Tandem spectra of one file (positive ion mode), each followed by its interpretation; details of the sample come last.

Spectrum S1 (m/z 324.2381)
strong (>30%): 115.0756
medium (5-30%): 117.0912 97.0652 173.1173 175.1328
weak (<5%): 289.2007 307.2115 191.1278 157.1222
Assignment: Ion C15H34NO6+, likely [M+NH4]+ of C15H30O6; structure open. Retention time: 326 s.

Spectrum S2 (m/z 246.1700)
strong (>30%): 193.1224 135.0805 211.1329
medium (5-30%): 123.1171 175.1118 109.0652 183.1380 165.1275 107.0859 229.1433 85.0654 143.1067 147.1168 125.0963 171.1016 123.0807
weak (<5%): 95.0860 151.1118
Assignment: Composition C12H24NO4+; not identified further. Retention time: 323 s.

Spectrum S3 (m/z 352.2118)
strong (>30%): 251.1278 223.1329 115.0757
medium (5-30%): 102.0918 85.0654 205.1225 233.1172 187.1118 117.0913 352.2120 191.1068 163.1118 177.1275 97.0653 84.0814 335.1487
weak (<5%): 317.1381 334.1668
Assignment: Composition C19H30NO5+; not identified further. Retention time: 330 s.

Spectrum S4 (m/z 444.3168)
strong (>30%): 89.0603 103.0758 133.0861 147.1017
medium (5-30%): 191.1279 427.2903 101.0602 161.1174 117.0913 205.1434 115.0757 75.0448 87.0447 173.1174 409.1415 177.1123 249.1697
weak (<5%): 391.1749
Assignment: Main product ions: 133.0861 C6H13O3+, 103.0758 C5H11O2+, 89.0603 C4H9O2+. Ion C20H46NO9+, likely [M+NH4]+ of C20H42O9; structure open. Likely class: Organooxygen compounds. Retention time: 327 s.

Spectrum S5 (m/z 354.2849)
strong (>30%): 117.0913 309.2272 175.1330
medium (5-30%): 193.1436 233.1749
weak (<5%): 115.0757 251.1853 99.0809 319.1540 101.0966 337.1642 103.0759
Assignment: Ion C17H40NO6+, likely [M+NH4]+ of C17H36O6; structure open. Likely class: Organooxygen compounds. Retention time: 330 s.
Possible structures for C17H36O6 [M+NH4]+ (probability): CCOCC(C)OCC(C)OCC(C)OCC(C)OCC(C)O: 0.43; CCOC(C)COC(C)COC(C)COC(C)COC(C)CO: 0.11; CCOCCCOCCCOCCCOCCCOCCCO (in silico): 0.03; none of these: 0.43

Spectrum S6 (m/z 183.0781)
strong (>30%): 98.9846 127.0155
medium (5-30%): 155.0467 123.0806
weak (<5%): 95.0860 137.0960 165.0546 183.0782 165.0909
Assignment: C6H15O4P, seen as [M+H]+; assigned to Triethyl phosphate, CCOP(=O)(OCC)OCC. Likely class: Organic phosphoric acids and derivatives. Retention time: 324 s.
Possible structures for C6H15O4P [M+H]+ (probability): Triethyl phosphate, CCOP(=O)(OCC)OCC: 0.97; none of these: 0.03

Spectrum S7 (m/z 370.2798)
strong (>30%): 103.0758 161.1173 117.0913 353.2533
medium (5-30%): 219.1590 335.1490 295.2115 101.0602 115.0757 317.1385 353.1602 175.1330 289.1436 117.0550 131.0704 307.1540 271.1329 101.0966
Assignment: Peaks explained: 161.1173 C8H17O3+, 103.0758 C5H11O2+. Ion C17H40NO7+, likely [M+NH4]+ of C17H36O7; structure open. Retention time: 329 s.

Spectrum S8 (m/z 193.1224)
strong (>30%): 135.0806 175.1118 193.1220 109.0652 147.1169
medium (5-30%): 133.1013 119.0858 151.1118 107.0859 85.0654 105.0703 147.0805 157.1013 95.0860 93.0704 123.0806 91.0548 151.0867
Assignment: Fragment formulas: 175.1118 C12H15O+, 135.0806 C9H11O+, 109.0652 C7H9O+. Composition C12H17O2+; not identified further. Co-elutes with S2, which gives this ion as a fragment: possibly formed in the source. Retention time: 322 s.

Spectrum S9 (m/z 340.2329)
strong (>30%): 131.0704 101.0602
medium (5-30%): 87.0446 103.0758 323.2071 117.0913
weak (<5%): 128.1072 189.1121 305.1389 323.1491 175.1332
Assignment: Fragments: 323.2071 C15H31O7+, 131.0704 C6H11O3+, 117.0913 C6H13O2+, 103.0758 C5H11O2+, 101.0602 C5H9O2+, 87.0446 C4H7O2+. Ion C15H34NO7+, likely [M+NH4]+ of C15H30O7; structure open. Retention time: 336 s.

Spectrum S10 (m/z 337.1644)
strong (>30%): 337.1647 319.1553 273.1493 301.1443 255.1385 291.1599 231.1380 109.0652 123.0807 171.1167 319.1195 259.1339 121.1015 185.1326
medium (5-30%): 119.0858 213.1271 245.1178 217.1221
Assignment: Fragment formulas: 319.1553 C18H23O5+, 301.1443 C18H21O4+, 273.1493 C17H21O3+, 255.1385 C17H19O2+. Composition C18H25O6+; not identified further. Retention time: 327 s.

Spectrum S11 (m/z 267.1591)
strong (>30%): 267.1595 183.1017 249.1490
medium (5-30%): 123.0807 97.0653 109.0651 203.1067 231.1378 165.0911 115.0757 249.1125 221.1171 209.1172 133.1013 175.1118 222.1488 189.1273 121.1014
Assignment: Composition C15H23O4+; not identified further. Retention time: 334 s.

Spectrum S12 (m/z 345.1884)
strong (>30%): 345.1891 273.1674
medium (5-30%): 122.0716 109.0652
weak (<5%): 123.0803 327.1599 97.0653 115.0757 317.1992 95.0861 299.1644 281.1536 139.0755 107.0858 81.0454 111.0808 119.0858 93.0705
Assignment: Ion C15H30NaO7+, likely [M+Na]+ of C15H30O7; structure open. This ion alone may not settle the call. Retention time: 338 s.

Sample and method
Source given for the study: Bacillariophyta
Instrument: Q Exactive
Preparation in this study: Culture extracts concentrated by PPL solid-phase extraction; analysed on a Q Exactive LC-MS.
Extract: PPL solid-phase extraction
Study: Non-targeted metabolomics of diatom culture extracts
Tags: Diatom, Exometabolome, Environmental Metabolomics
